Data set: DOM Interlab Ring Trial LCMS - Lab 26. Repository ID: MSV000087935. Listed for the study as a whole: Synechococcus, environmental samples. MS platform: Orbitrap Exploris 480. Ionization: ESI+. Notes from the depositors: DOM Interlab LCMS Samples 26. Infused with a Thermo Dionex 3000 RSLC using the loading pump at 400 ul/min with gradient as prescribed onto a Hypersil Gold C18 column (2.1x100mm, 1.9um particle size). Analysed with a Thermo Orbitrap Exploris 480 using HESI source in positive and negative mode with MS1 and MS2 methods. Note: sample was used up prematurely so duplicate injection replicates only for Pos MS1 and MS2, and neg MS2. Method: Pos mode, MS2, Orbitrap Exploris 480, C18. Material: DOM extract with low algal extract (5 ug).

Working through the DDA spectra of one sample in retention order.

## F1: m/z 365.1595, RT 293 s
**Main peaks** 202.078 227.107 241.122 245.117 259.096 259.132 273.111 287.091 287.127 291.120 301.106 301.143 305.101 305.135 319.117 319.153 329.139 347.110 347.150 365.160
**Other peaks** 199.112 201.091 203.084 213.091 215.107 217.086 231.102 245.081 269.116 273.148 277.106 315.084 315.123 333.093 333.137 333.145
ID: Composition C19H25O7+; not identified further. Confidence 1.00.
Peak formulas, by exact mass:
199.112 = C14H15O+
201.091 = C13H13O2+
213.091 = C14H13O2+
215.107 = C14H15O2+
217.086 = C13H13O3+
227.107 = C15H15O2+
231.102 = C14H15O3+
241.122 = C16H17O2+
245.081 = C14H13O4+
245.117 = C15H17O3+
259.096 = C15H15O4+
259.132 = C16H19O3+
269.116 = C17H17O3+ loss of C2H8O4
273.111 = C16H17O4+ loss of C3H8O3
273.148 = C17H21O3+ loss of C2H4O4
287.091 = C16H15O5+ loss of C3H10O2
287.127 = C17H19O4+ loss of C2H6O3
301.106 = C17H17O5+ loss of C2H8O2
301.143 = C18H21O4+ loss of CH2O2 + H2O
315.123 = C18H19O5+ loss of CH6O2
319.117 = C17H19O6+ loss of C2H6O
329.139 = C19H21O5+ loss of 2 H2O
347.150 = C19H23O6+ loss of H2O
365.160 = precursor

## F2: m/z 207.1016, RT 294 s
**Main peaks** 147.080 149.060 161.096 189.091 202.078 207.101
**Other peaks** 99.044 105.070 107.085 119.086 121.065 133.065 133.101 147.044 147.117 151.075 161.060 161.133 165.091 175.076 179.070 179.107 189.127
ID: Composition C12H15O3+; not identified further. Confidence 0.99.
Peak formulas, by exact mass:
99.044 = C5H7O2+
105.070 = C8H9+
107.085 = C8H11+
119.086 = C9H11+ loss of C3H4O3
121.065 = C8H9O+ loss of C4H6O2
133.065 = C9H9O+ loss of C3H6O2
133.101 = C10H13+ loss of C2H2O3
147.044 = C9H7O2+ loss of C3H8O
147.080 = C10H11O+ loss of C2H4O2
149.060 = C9H9O2+ loss of C3H6O
151.075 = C9H11O2+ loss of C3H4O
161.060 = C10H9O2+ loss of C2H6O
161.096 = C11H13O+ loss of CH2O2
165.091 = C10H13O2+ loss of C2H2O
175.076 = C11H11O2+ loss of CH4O
179.070 = C10H11O3+ loss of C2H4
179.107 = C11H15O2+ loss of CO
189.091 = C12H13O2+ loss of H2O
207.101 = precursor

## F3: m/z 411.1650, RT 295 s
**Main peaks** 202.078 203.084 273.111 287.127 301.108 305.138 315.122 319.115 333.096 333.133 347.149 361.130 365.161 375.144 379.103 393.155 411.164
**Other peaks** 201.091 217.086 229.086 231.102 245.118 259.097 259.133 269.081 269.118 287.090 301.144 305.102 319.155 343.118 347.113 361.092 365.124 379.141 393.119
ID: Likely formula C20H26O9 ([M+H]+, ion C20H27O9+). Confidence 0.85.
Peak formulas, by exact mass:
201.091 = C13H13O2+
217.086 = C13H13O3+
229.086 = C14H13O3+
231.102 = C14H15O3+
245.118 = C15H17O3+
259.097 = C15H15O4+
259.133 = C16H19O3+
269.118 = C17H17O3+
273.111 = C16H17O4+
287.127 = C17H19O4+
301.108 = C17H17O5+
301.144 = C18H21O4+
305.102 = C16H17O6+
305.138 = C17H21O5+
315.122 = C18H19O5+ loss of C2H8O4
319.155 = C18H23O5+ loss of C2H4O4
333.096 = C17H17O7+ loss of C3H10O2
333.133 = C18H21O6+ loss of C2H6O3
343.118 = C19H19O6+ loss of CH8O3
347.113 = C18H19O7+ loss of C2H8O2
347.149 = C19H23O6+ loss of CH2O2 + H2O
365.124 = C18H21O8+ loss of C2H6O
375.144 = C20H23O7+ loss of 2 H2O
393.155 = C20H25O8+ loss of H2O
411.164 = precursor

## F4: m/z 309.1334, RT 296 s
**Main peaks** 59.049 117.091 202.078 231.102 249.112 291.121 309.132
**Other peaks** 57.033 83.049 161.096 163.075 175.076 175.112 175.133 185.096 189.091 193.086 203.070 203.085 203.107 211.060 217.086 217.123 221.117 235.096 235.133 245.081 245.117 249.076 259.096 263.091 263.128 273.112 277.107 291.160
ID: Likely formula C16H20O6 ([M+H]+, ion C16H21O6+). Confidence 0.79.
Peak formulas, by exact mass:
57.033 = C3H5O+
59.049 = C3H7O+
83.049 = C5H7O+
117.091 = C6H13O2+
161.096 = C11H13O+
163.075 = C10H11O2+
175.076 = C11H11O2+
175.112 = C12H15O+
185.096 = C13H13O+
189.091 = C12H13O2+
193.086 = C11H13O3+
203.107 = C13H15O2+
211.060 = C10H11O5+ loss of C6H10O
217.086 = C13H13O3+ loss of C3H8O3
217.123 = C14H17O2+ loss of C2H4O4
221.117 = C13H17O3+ loss of C3H4O3
231.102 = C14H15O3+ loss of C2H6O3
235.096 = C13H15O4+ loss of C3H6O2
235.133 = C14H19O3+ loss of C2H2O3
245.081 = C14H13O4+ loss of C2H8O2
245.117 = C15H17O3+ loss of CH2O2 + H2O
249.076 = C13H13O5+ loss of C3H8O
249.112 = C14H17O4+ loss of C2H4O2
259.096 = C15H15O4+ loss of CH6O2
263.091 = C14H15O5+ loss of C2H6O
263.128 = C15H19O4+ loss of CH2O2
273.112 = C16H17O4+ loss of 2 H2O
277.107 = C15H17O5+ loss of CH4O
309.132 = precursor

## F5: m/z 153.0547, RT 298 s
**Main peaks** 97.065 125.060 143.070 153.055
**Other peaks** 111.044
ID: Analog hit: 4-Methylcatechol | Cc1ccc(O)c(O)c1 | [M+H]+ | delta +27.9949 | +CO. Ion C8H9O3+, neutral C8H8O3. The formula is firmer than the structure.
Peak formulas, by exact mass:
97.065 = C6H9O+ loss of C2O2
111.044 = C6H7O2+ loss of C2H2O
125.060 = C7H9O2+ loss of CO
153.055 = precursor

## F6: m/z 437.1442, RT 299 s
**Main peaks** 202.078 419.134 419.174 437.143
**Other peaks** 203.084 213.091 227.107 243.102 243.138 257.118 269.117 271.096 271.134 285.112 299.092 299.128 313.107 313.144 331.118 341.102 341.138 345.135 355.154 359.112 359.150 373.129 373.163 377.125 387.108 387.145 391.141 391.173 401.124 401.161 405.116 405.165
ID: Tentative composition C21H25O10+. Confidence 0.76.
Peak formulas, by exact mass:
213.091 = C14H13O2+
227.107 = C15H15O2+
243.102 = C15H15O3+
243.138 = C16H19O2+
257.118 = C16H17O3+
269.117 = C17H17O3+
271.096 = C16H15O4+
271.134 = C17H19O3+
285.112 = C17H17O4+
299.092 = C17H15O5+
299.128 = C18H19O4+
313.107 = C18H17O5+
313.144 = C19H21O4+
331.118 = C18H19O6+
341.102 = C19H17O6+ loss of C2H8O4
341.138 = C20H21O5+ loss of CH4O5
359.112 = C19H19O7+ loss of C2H6O3
373.129 = C20H21O7+ loss of CH2O2 + H2O
387.108 = C20H19O8+ loss of CH6O2
401.124 = C21H21O8+ loss of 2 H2O
419.134 = C21H23O9+ loss of H2O
437.143 = precursor

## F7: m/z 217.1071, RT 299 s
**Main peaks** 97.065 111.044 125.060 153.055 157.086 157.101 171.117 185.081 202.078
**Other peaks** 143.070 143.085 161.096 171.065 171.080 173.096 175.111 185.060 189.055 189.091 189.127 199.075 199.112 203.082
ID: Likely formula C10H16O5 ([M+H]+, ion C10H17O5+). Confidence 0.93.
Candidates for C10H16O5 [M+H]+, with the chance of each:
dimethyl 4-oxooctanedioate, COC(=O)CCCC(=O)CCC(=O)OC: 6%
dimethyl 3-acetylhexanedioate, COC(=O)CCC(CC(=O)OC)C(C)=O: 4%
not listed: 90%
Peak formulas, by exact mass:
97.065 = C6H9O+
111.044 = C6H7O2+
125.060 = C7H9O2+ loss of C3H8O3
143.070 = C7H11O3+ loss of C3H6O2
153.055 = C8H9O3+ loss of C2H8O2
157.086 = C8H13O3+ loss of C2H4O2
171.065 = C8H11O4+ loss of C2H6O
185.081 = C9H13O4+ loss of CH4O

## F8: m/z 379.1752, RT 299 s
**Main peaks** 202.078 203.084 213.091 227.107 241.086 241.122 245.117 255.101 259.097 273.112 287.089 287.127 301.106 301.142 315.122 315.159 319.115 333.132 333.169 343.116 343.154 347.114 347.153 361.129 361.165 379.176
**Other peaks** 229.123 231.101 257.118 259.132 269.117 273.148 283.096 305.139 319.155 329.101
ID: Likely formula C20H26O7 ([M+H]+, ion C20H27O7+). Confidence 0.94.
Peak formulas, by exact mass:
213.091 = C14H13O2+
227.107 = C15H15O2+
229.123 = C15H17O2+
231.101 = C14H15O3+
241.122 = C16H17O2+
245.117 = C15H17O3+
257.118 = C16H17O3+
259.097 = C15H15O4+
259.132 = C16H19O3+
269.117 = C17H17O3+
273.112 = C16H17O4+
273.148 = C17H21O3+
283.096 = C17H15O4+ loss of C3H12O3
301.106 = C17H17O5+ loss of C3H10O2
301.142 = C18H21O4+ loss of C2H6O3
305.139 = C17H21O5+ loss of C3H6O2
315.122 = C18H19O5+ loss of C2H8O2
315.159 = C19H23O4+ loss of CH2O2 + H2O
319.155 = C18H23O5+ loss of C2H4O2
333.169 = C19H25O5+ loss of CH2O2
343.154 = C20H23O5+ loss of 2 H2O
361.165 = C20H25O6+ loss of H2O
379.176 = precursor

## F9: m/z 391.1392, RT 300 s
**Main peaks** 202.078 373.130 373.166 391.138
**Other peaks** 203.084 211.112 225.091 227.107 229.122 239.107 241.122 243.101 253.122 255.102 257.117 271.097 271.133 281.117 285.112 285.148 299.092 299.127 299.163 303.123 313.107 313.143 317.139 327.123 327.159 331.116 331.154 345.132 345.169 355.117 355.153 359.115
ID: Composition C20H23O8+; not identified further. Confidence 0.99.
Peak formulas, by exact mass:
211.112 = C15H15O+
225.091 = C15H13O2+
227.107 = C15H15O2+
229.122 = C15H17O2+
239.107 = C16H15O2+
241.122 = C16H17O2+
243.101 = C15H15O3+
253.122 = C17H17O2+
255.102 = C16H15O3+
257.117 = C16H17O3+
271.097 = C16H15O4+
271.133 = C17H19O3+
281.117 = C18H17O3+
285.112 = C17H17O4+
285.148 = C18H21O3+
299.092 = C17H15O5+ loss of C3H8O3
299.127 = C18H19O4+ loss of C2H4O4
303.123 = C17H19O5+ loss of C3H4O3
313.107 = C18H17O5+ loss of C2H6O3
313.143 = C19H21O4+ loss of CH2O4
317.139 = C18H21O5+ loss of C2H2O3
327.123 = C19H19O5+ loss of CH2O2 + H2O
345.132 = C19H21O6+ loss of CH2O2
355.117 = C20H19O6+ loss of 2 H2O
391.138 = precursor

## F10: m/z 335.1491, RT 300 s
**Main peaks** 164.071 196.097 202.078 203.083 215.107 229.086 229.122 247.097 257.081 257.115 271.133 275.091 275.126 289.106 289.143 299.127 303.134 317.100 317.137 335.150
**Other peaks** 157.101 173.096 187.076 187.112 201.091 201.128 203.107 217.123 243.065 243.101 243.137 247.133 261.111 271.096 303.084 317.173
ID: Composition C18H23O6+; not identified further. Confidence 0.99.
Peak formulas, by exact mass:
157.101 = C12H13+
173.096 = C12H13O+
187.076 = C12H11O2+
187.112 = C13H15O+
201.091 = C13H13O2+
201.128 = C14H17O+
203.107 = C13H15O2+
215.107 = C14H15O2+
217.123 = C14H17O2+
229.086 = C14H13O3+
229.122 = C15H17O2+
243.101 = C15H15O3+ loss of C3H8O3
243.137 = C16H19O2+ loss of C2H4O4
247.097 = C14H15O4+ loss of C4H8O2
247.133 = C15H19O3+ loss of C3H4O3
257.081 = C15H13O4+ loss of C3H10O2
261.111 = C15H17O4+ loss of C3H6O2
271.096 = C16H15O4+ loss of C2H8O2
271.133 = C17H19O3+ loss of CH2O2 + H2O
275.091 = C15H15O5+ loss of C3H8O
289.106 = C16H17O5+ loss of C2H6O
289.143 = C17H21O4+ loss of CH2O2
299.127 = C18H19O4+ loss of 2 H2O
335.150 = precursor

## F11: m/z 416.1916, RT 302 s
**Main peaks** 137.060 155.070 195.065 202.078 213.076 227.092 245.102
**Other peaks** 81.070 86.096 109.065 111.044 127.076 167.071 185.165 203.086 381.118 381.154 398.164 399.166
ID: Composition C19H30NO9+; not identified further. Confidence 1.00.
Peak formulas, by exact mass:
81.070 = C6H9+
109.065 = C7H9O+
111.044 = C6H7O2+
127.076 = C7H11O2+
137.060 = C8H9O2+
155.070 = C8H11O3+
167.071 = C9H11O3+
195.065 = C10H11O4+
213.076 = C10H13O5+
227.092 = C11H15O5+
245.102 = C11H17O6+
381.154 = C19H25O8+ loss of H2O + NH3
399.166 = C19H27O9+ loss of NH3

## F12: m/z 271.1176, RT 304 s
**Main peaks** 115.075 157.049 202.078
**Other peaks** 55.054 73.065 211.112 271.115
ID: Likely formula C13H18O6 ([M+H]+, ion C13H19O6+). Confidence 0.86.
Peak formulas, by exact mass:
55.054 = C4H7+
73.065 = C4H9O+
115.075 = C6H11O2+
157.049 = C7H9O4+
271.115 = precursor

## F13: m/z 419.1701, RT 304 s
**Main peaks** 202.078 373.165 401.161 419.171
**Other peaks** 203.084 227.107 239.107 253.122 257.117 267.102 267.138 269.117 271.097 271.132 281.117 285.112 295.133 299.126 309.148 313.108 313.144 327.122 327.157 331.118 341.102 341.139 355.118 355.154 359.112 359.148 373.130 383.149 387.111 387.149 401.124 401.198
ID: Composition C22H27O8+; not identified further. Confidence 1.00.
Peak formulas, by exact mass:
227.107 = C15H15O2+
239.107 = C16H15O2+
253.122 = C17H17O2+
257.117 = C16H17O3+
267.102 = C17H15O3+
267.138 = C18H19O2+
269.117 = C17H17O3+
271.097 = C16H15O4+
271.132 = C17H19O3+
281.117 = C18H17O3+
285.112 = C17H17O4+
295.133 = C19H19O3+
309.148 = C20H21O3+
313.108 = C18H17O5+
313.144 = C19H21O4+
331.118 = C18H19O6+ loss of C4H8O2
341.102 = C19H17O6+ loss of C3H10O2
341.139 = C20H21O5+ loss of C2H6O3
355.118 = C20H19O6+ loss of C2H8O2
355.154 = C21H23O5+ loss of CH2O2 + H2O
359.112 = C19H19O7+ loss of C3H8O
359.148 = C20H23O6+ loss of C2H4O2
373.165 = C21H25O6+ loss of CH2O2
383.149 = C22H23O6+ loss of 2 H2O
419.171 = precursor

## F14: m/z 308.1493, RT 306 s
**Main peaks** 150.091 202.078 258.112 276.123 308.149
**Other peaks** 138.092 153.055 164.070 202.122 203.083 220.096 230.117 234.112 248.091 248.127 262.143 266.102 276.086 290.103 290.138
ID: Composition C16H22NO5+; not identified further. Confidence 1.00.
Peak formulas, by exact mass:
138.092 = C8H12NO+
150.091 = C9H12NO+
153.055 = C8H9O3+
164.070 = C9H10NO2+
202.122 = C13H16NO+
230.117 = C14H16NO2+ loss of C2H6O3
234.112 = C13H16NO3+ loss of C3H6O2
258.112 = C15H16NO3+ loss of CH6O2
262.143 = C15H20NO3+ loss of CH2O2
266.102 = C13H16NO5+ loss of C3H6
276.123 = C15H18NO4+ loss of CH4O
308.149 = precursor

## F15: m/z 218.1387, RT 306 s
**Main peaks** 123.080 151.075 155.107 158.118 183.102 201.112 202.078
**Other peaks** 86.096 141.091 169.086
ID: Composition C10H20NO4+; not identified further. Confidence 1.00.
Peak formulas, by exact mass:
141.091 = C8H13O2+ loss of C2H7NO2
151.075 = C9H11O2+ loss of CH9NO2
155.107 = C9H15O2+ loss of CH5NO2
158.118 = C8H16NO2+ loss of C2H4O2
169.086 = C9H13O3+ loss of CH7NO
183.102 = C10H15O3+ loss of H2O + NH3
201.112 = C10H17O4+ loss of NH3

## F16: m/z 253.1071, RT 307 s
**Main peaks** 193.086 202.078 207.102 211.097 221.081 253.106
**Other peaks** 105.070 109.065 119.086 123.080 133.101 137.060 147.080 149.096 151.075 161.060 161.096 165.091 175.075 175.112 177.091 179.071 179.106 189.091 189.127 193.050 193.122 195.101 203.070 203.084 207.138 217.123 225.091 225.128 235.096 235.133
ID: Composition C13H17O5+; not identified further. Confidence 1.00.
Peak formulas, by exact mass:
105.070 = C8H9+
109.065 = C7H9O+
119.086 = C9H11+
133.101 = C10H13+
137.060 = C8H9O2+
147.080 = C10H11O+
149.096 = C10H13O+
151.075 = C9H11O2+
161.060 = C10H9O2+ loss of C3H8O3
161.096 = C11H13O+ loss of C2H4O4
165.091 = C10H13O2+ loss of C3H4O3
175.075 = C11H11O2+ loss of C2H6O3
175.112 = C12H15O+ loss of CH2O4
177.091 = C11H13O2+ loss of C2H4O3
179.071 = C10H11O3+ loss of C3H6O2
179.106 = C11H15O2+ loss of C2H2O3
189.091 = C12H13O2+ loss of CH2O2 + H2O
193.050 = C10H9O4+ loss of C3H8O
193.086 = C11H13O3+ loss of C2H4O2
195.101 = C11H15O3+ loss of C2H2O2
207.102 = C12H15O3+ loss of CH2O2
211.097 = C11H15O4+ loss of C2H2O
221.081 = C12H13O4+ loss of CH4O
235.096 = C13H15O4+ loss of H2O
253.106 = precursor

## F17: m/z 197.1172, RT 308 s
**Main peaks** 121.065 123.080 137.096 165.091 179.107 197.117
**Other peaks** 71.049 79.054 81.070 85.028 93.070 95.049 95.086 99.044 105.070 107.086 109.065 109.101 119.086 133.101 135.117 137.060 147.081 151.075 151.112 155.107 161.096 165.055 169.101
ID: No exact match. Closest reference: Methyl jasmonate, CCC=CCC1C(=O)CCC1CC(=O)OC ([M+H]+ 225.1485), shifted by -28.0313 (-C2H4). Ion C11H17O3+, neutral C11H16O3. The formula is firmer than the structure.
Peak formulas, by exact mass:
79.054 = C6H7+
81.070 = C6H9+
93.070 = C7H9+
95.049 = C6H7O+
95.086 = C7H11+
105.070 = C8H9+ loss of C3H8O3
107.086 = C8H11+ loss of C3H6O3
109.065 = C7H9O+ loss of C4H8O2
109.101 = C8H13+ loss of C3H4O3
119.086 = C9H11+ loss of C2H6O3
121.065 = C8H9O+ loss of C3H8O2
133.101 = C10H13+ loss of CH2O2 + H2O
137.060 = C8H9O2+ loss of C3H8O
137.096 = C9H13O+ loss of C2H4O2
147.081 = C10H11O+ loss of CH6O2
151.075 = C9H11O2+ loss of C2H6O
151.112 = C10H15O+ loss of CH2O2
161.096 = C11H13O+ loss of 2 H2O
165.091 = C10H13O2+ loss of CH4O
179.107 = C11H15O2+ loss of H2O
197.117 = precursor

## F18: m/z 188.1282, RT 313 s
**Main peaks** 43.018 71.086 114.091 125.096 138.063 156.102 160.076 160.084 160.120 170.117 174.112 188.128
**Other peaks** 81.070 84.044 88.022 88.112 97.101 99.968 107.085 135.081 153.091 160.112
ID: Composition C9H18NO3+; not identified further. Confidence 0.93.
Candidates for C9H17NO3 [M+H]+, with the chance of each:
8-amino-7-oxononanoic acid, CC(N)C(=O)CCCCCC(=O)O: 39%
not listed: 61%
Peak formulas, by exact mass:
43.018 = C2H3O+
71.086 = C5H11+
81.070 = C6H9+
84.044 = C4H6NO+
88.112 = C5H14N+
97.101 = C7H13+ loss of C2H5NO3
107.085 = C8H11+ loss of CH7NO3
114.091 = C6H12NO+ loss of C3H6O2
125.096 = C8H13O+ loss of CH5NO2
135.081 = C9H11O+ loss of 2 H2O + NH3
153.091 = C9H13O2+ loss of H2O + NH3
156.102 = C8H14NO2+ loss of CH4O
170.117 = C9H16NO2+ loss of H2O
174.112 = C8H16NO3+ loss of CH2
188.128 = precursor
